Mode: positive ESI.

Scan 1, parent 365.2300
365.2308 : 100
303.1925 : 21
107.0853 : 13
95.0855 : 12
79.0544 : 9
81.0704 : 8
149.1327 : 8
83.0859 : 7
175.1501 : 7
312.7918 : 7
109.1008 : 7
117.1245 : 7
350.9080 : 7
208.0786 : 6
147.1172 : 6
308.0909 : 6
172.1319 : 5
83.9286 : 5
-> The ion is C19H34NaO5+. This ion alone may not settle the call. Estimated probability 0.92. Retention time: 4.7 min.
Peak assignments: 79.0544 = C6H7+; 81.0704 = C6H9+; 83.0859 = C6H11+; 95.0855 = C7H11+; 107.0853 = C8H11+; 109.1008 = C8H13+; 147.1172 = C11H15+; 149.1327 = C11H17+; 303.1925 = C17H28NaO3+ (loss of C2H6O2); 365.2308 = C19H34NaO5+ precursor

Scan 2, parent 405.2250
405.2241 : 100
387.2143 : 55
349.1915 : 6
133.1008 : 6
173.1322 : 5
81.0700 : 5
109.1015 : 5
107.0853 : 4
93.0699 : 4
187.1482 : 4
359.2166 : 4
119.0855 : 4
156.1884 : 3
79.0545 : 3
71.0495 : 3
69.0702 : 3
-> Likely formula C21H34O6 ([M+Na]+, ion C21H34NaO6+). Estimated probability 0.93. Retention time: 5.1 min.
Chance of each structure for C21H34O6 [M+Na]+: Stemphyloxin I, CCC(CO)C1C(C)(O)C(=O)C2CC(C)(O)CC(C)C2C1(C)C(=O)C=CO, p=13%; CC12CCC(O)CC1CCC1C2C(O)CC2(C)C1CCC2(O)C(O)C(=O)O, p=8%; CC(=O)C1CCC2C3CCC4CC(O)C(O)(O)C(O)(O)C4(C)C3CCC12C, p=5%; not listed, p=74%
Peak assignments: 69.0702 = C5H9+; 71.0495 = C4H7O+; 79.0545 = C6H7+; 81.0700 = C6H9+; 93.0699 = C7H9+; 107.0853 = C8H11+; 109.1015 = C8H13+; 119.0855 = C9H11+; 133.1008 = C10H13+; 173.1322 = C13H17+; 187.1482 = C14H19+; 387.2143 = C21H32NaO5+ (loss of H2O); 405.2241 = C21H34NaO6+ precursor

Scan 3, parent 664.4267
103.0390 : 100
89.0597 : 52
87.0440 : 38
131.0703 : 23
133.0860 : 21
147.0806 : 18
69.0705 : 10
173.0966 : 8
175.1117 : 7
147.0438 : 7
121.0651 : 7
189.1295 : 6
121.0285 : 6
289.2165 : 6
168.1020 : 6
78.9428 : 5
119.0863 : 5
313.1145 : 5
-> Likely formula C33H58O12 ([M+NH4]+, ion C33H62NO12+). Likely class: Benzene and substituted derivatives. Estimated probability 0.91. Retention time: 5.2 min.
Peak assignments: 69.0705 = C5H9+; 87.0440 = C4H7O2+; 89.0597 = C4H9O2+; 103.0390 = C4H7O3+; 119.0863 = C9H11+; 121.0285 = C7H5O2+; 121.0651 = C8H9O+; 131.0703 = C6H11O3+; 133.0860 = C6H13O3+; 147.0438 = C9H7O2+; 147.0806 = C10H11O+; 168.1020 = C9H14NO2+; 173.0966 = C12H13O+; 175.1117 = C12H15O+; 289.2165 = C19H29O2+

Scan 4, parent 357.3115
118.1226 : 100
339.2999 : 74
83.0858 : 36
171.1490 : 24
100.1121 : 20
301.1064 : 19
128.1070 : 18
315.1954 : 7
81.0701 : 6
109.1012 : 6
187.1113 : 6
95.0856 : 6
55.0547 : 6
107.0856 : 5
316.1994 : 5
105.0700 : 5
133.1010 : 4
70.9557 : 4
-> The ion is C20H41N2O3+. Estimated probability 0.99. Retention time: 6.1 min.
Peak assignments: 55.0547 = C4H7+; 81.0701 = C6H9+; 83.0858 = C6H11+; 95.0856 = C7H11+; 100.1121 = C6H14N+; 105.0700 = C8H9+; 107.0856 = C8H11+; 109.1012 = C8H13+; 118.1226 = C6H16NO+; 128.1070 = C7H14NO+; 171.1490 = C9H19N2O+ (loss of C11H22O2); 187.1113 = C13H15O+ (loss of C7H26N2O2); 339.2999 = C20H39N2O2+ (loss of H2O)

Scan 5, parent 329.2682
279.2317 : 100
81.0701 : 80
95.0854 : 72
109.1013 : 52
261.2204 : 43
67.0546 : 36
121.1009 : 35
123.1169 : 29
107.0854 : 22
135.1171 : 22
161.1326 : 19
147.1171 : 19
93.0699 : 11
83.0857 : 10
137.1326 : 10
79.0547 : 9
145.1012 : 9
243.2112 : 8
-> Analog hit: FA 18:1;O2 | [M+H]+ | delta +14.0157 | +CH2. That gives C19H36O4 ([M+H]+). Treat the relationship as a lead only. Retention time: 6.2 min.
Peak assignments: 67.0546 = C5H7+; 79.0547 = C6H7+; 81.0701 = C6H9+; 83.0857 = C6H11+; 93.0699 = C7H9+; 95.0854 = C7H11+; 107.0854 = C8H11+; 109.1013 = C8H13+; 121.1009 = C9H13+; 123.1169 = C9H15+; 135.1171 = C10H15+ (loss of C9H22O4); 137.1326 = C10H17+ (loss of C9H20O4); 145.1012 = C11H13+ (loss of C8H24O4); 147.1171 = C11H15+ (loss of C8H22O4); 161.1326 = C12H17+ (loss of C7H20O4); 243.2112 = C18H27+ (loss of CH10O4); 261.2204 = C18H29O+ (loss of CH8O3); 279.2317 = C18H31O2+ (loss of CH6O2)

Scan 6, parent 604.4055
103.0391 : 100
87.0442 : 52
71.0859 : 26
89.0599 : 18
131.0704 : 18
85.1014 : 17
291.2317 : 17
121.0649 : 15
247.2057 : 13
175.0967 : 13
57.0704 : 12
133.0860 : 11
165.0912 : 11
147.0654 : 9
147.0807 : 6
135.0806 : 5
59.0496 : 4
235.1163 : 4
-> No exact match. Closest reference: Nonoxynol-9, CCCCCCCCCc1ccc(OCCOCCOCCOCCOCCOCCOCCOCCOCCO)cc1 ([M+NH4]+ 634.4525), shifted by -30.0470 (-C2H6). So [M+NH4]+ of C31H54O10. Treat the relationship as a lead only. Retention time: 6.9 min.
Peak assignments: 57.0704 = C4H9+; 71.0859 = C5H11+; 85.1014 = C6H13+; 87.0442 = C4H7O2+; 89.0599 = C4H9O2+; 103.0391 = C4H7O3+; 121.0649 = C8H9O+; 131.0704 = C6H11O3+; 133.0860 = C6H13O3+; 135.0806 = C9H11O+; 147.0654 = C6H11O4+; 147.0807 = C10H11O+; 165.0912 = C10H13O2+; 175.0967 = C8H15O4+; 247.2057 = C17H27O+; 291.2317 = C19H31O2+

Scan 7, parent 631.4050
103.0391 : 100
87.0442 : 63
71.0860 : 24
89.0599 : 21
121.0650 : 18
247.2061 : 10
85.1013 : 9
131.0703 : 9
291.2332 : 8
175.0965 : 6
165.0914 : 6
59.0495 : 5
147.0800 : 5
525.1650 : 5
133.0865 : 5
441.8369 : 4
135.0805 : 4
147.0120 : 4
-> Likely formula C33H58O11 ([M+H]+, ion C33H59O11+). Estimated probability 0.98. Retention time: 6.9 min.
Chance of each structure for C33H58O11 [M+H]+: CCCCCCCCCc1ccc(OCCOCCOCCOCCOCCOCCOCCOCCOCC(=O)O)cc1 (in silico), p=20%; not listed, p=80%
Peak assignments: 59.0495 = C3H7O+; 71.0860 = C5H11+; 85.1013 = C6H13+; 87.0442 = C4H7O2+; 89.0599 = C4H9O2+; 103.0391 = C4H7O3+; 121.0650 = C8H9O+; 131.0703 = C6H11O3+; 133.0865 = C6H13O3+; 135.0805 = C9H11O+; 147.0800 = C10H11O+; 165.0914 = C10H13O2+; 175.0965 = C8H15O4+; 247.2061 = C17H27O+; 291.2332 = C19H31O2+

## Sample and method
Organism or sample type: Mus musculus
Mass spectrometer: Q Exactive
Sample metadata: sleep: sleep deprivation; strain: C57BL/6N; extract: methanol-water (1:1); material: stool; latitude and longitude as deposited: 42.06 N, 87.67 W; time: surgery; treatment: MV; method: C18 reverse phase, positive mode, Q Exactive
Study: ONR Primary - Stool
Tags: sleep, GNPS, ONR, Stool, Metabolomics
